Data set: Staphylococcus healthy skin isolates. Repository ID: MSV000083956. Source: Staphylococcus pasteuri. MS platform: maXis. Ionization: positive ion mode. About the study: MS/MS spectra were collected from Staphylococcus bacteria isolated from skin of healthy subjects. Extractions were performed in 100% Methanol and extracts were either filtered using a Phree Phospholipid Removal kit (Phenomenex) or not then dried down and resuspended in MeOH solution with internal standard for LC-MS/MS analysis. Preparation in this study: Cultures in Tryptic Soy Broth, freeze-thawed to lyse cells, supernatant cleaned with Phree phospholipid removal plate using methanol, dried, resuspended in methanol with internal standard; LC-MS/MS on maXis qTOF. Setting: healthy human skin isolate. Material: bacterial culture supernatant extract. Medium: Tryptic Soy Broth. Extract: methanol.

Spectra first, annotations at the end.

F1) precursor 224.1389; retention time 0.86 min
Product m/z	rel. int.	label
86.097	16	C5H12N+
120.082	19	C8H10N+
123.090	34	C7H11N2+
129.102	20	C6H13N2O+ loss of C5H5NO
130.050	18
135.093	60	C8H11N2+ loss of C3H7NO2
147.119	10
161.107	43	C10H13N2+ loss of CH5NO2
162.111	11
166.088	46
175.118	11
177.100	23
178.086	29	C10H12NO2+ loss of CH6N2
178.133	143	C10H16N3+ loss of CH2O2
179.118	72	C10H15N2O+ loss of CH3NO
189.104	16	C11H13N2O+ loss of H2O + NH3
207.112	30	C11H15N2O2+ loss of NH3
224.139	999	C11H18N3O2+ (precursor)
F2) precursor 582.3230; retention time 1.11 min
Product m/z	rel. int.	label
129.101	170	C6H13N2O+
132.102	21	C6H14NO2+
188.076	20	C5H10N5O3+
215.137	185
216.142	34
240.097	27
240.132	78
244.129	19
247.128	22
343.230	28
351.165	62
358.161	25
368.190	45
376.163	55	C17H22N5O5+
377.169	19
465.249	35
466.261	17
582.324	999	C26H44N7O8+ (precursor)
F3) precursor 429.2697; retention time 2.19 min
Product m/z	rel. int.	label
86.096	63	C5H12N+
183.148	305	C10H19N2O+
199.106	54	C9H15N2O3+
203.102	84	C8H15N2O4+
211.144	255	C11H19N2O2+
215.140	321	C10H19N2O3+
217.118	214	C9H17N2O4+
219.135	69
244.127	54	C10H18N3O4+
245.115	55	C10H17N2O5+
247.122	57
269.106	121
314.172	174
315.168	52
316.186	143	C14H26N3O5+
397.167	63
427.221	61
429.269	999	C20H37N4O6+ (precursor)
F4) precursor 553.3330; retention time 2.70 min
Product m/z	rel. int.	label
183.148	98	C10H19N2O+
184.108	30	C8H14N3O2+
211.144	71	C11H19N2O2+
212.104	177	C9H14N3O3+
229.155	487	C11H21N2O3+
230.114	42	C9H16N3O4+
230.157	60
239.137	34
245.115	104
267.134	33
308.161	49	C15H22N3O4+
309.145	115	C15H21N2O5+
325.185	107
326.170	40
343.193	67
344.184	37
440.250	74
553.333	999	C26H45N6O7+ (precursor)
F5) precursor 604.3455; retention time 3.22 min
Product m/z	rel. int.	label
166.063	350	C12H8N+
183.149	423	C10H19N2O+
211.122	121	C14H15N2+
211.146	387	C16H19+
215.141	184
229.152	144	C11H21N2O3+
230.110	188
251.148	128
252.151	90	C16H18N3+
261.128	207
277.168	119
279.145	346
280.148	129
326.207	290
376.196	120
489.280	113
602.355	334
604.339	999	C29H46N7O7+ (precursor)
F6) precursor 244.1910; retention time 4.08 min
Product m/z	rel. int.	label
96.080	56	C6H10N+
97.064	57	C6H9O+
138.124	49
174.140	34
180.168	117
181.163	40
190.158	46	C13H20N+ loss of 3 H2O
192.146	30
198.182	68
199.183	53
208.163	51
209.153	44	C13H21O2+ loss of H2O + NH3
226.181	999	C13H24NO2+ loss of H2O
227.149	40
227.179	64
244.191	97	C13H26NO3+ (precursor)
F7) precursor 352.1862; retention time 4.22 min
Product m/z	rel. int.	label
100.044	215
175.790	238
179.117	437
194.113	956	C9H17NNaO2+
195.124	183
207.135	289
229.151	144
235.107	999	C15H16NaO+
259.153	187
260.158	160
261.145	140	C14H22NaO3+ loss of C6H5N
290.151	160
291.153	199
305.136	144
307.185	281
329.063	222
331.122	125
350.217	168
F8) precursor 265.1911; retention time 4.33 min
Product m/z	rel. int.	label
121.072	20
123.091	14
135.094	18
162.109	18
166.088	31	C9H12NO2+ loss of C6H13N
177.132	21
202.166	17
219.186	48	C14H23N2+ loss of CH2O2
220.191	9
234.120	17
247.127	25
247.180	375	C15H23N2O+ loss of H2O
248.141	11
248.189	60
249.187	10
263.211	15
265.191	999	C15H25N2O2+ (precursor)
F9) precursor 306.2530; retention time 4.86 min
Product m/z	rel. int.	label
136.048	63
240.998	55
248.192	65
250.117	87
261.232	104	C17H29N2+ loss of CH3NO
289.230	744	C18H29N2O+ loss of NH3
290.222	253	C17H28N3O+ loss of CH4
306.256	999	C18H32N3O+ (precursor)
F10) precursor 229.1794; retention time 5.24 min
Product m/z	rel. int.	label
95.080	92
97.048	107
97.100	107	C7H13+
109.103	281
119.085	92	C9H11+
124.084	100
129.089	125
134.114	91
137.104	100
151.145	207
175.145	411
181.099	274
183.175	876	C12H23O+ loss of CH2O2
193.158	999	C13H21O+ loss of 2 H2O
194.166	132
211.106	105
211.168	778	C13H23O2+ loss of H2O
212.182	111
F11) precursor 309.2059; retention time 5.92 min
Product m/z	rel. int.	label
85.030	66	C4H5O2+
115.040	601	C5H7O3+
161.093	89
165.050	52
175.112	314	C12H15O+
179.098	55
193.122	108	C12H17O2+
198.095	48
221.117	778	C13H17O3+ loss of C5H12O
222.122	86
239.126	60	C13H19O4+ loss of C5H10
249.190	51
253.143	403	C14H21O4+ loss of C4H8
260.183	50
277.182	188	C17H25O3+ loss of CH4O
278.183	160
307.213	69
309.208	999	C18H29O4+ (precursor)
F12) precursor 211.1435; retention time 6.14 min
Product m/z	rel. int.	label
85.059	23
86.057	30
86.098	52	C5H12N+
98.061	30	C5H8NO+
155.153	27	C9H19N2+ loss of C2O2
183.148	103	C10H19N2O+ loss of CO
184.150	26
211.143	999	C11H19N2O2+ (precursor)
F13) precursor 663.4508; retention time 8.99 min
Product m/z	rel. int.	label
251.044	95	C12H12O4P+
307.113	30
327.076	370
328.080	115
363.170	30
383.140	514	C22H24O4P+
384.139	117
439.199	549	C26H32O4P+
440.201	145
441.212	34
457.213	30
495.262	999	C30H40O4P+
496.270	329
551.328	655	C34H48O4P+
552.327	224
607.390	275	C38H56O4P+ loss of C4H8
608.392	185
663.450	948	C42H64O4P+ (precursor)

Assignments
F1 (224.1389): Ion C11H18N3O2+, likely [M+H]+ of C11H17N3O2; structure open. Class: Carboxylic acids and derivatives.
F2 (582.3230): Ion C26H44N7O8+, likely [M+H]+ of C26H43N7O8; structure open. Class: Polypeptides.
Candidates for C26H43N7O8 [M+H]+, with the chance of each: CC(C)C(NC(=O)C1CCCN1C(=O)C(CCCCN)NC(=O)C(CCC(N)=O)NC(=O)C1CCC(=O)N1)C(=O)O (in silico): 0.17; not listed: 0.83
F3 (429.2697): Composition C20H37N4O6+; not identified further. Class: Polypeptides.
F4 (553.3330): Ion C26H45N6O7+, likely [M+H]+ of C26H44N6O7; structure open.
F5 (604.3455): Ion C29H46N7O7+, likely [M+H]+ of C29H45N7O7; structure open. Class: Polypeptides.
F6 (244.1910): Ion C13H26NO3+, likely [M+H]+ of C13H25NO3; structure open.
F7 (352.1862): Composition C20H27NNaO3+; not identified further. This ion alone may not settle the call.
F8 (265.1911): Composition C15H25N2O2+; not identified further.
F9 (306.2530): Formula only (level 4): C18H31N3O, [M+H]+.
F10 (229.1794): Composition C13H25O3+; not identified further.
F11 (309.2059): Ion formula probably C18H29O4+.
Candidates for C18H28O4 [M+H]+, with the chance of each: methyl 2,4-dibutoxy-5-ethylbenzoate, CCCCOc1cc(OCCCC)c(C(=O)OC)cc1CC: 0.14; COCOc1c(C)c2c(c(C)c1CCCO)OC(C)(C)CC2: 0.05; not listed: 0.81
F12 (211.1435): Composition C11H19N2O2+; not identified further.
Candidates for C11H18N2O2 [M+H]+, with the chance of each: Cyclo(proline-leucine), CC(C)CC1NC(=O)C2CCCN2C1=O: 0.12; CCCCC1NC(=O)C2CCCN2C1=O: 0.06; not listed: 0.82
F13 (663.4508): Composition C42H64O4P+; not identified further. Class: Organic phosphoric acids and derivatives.
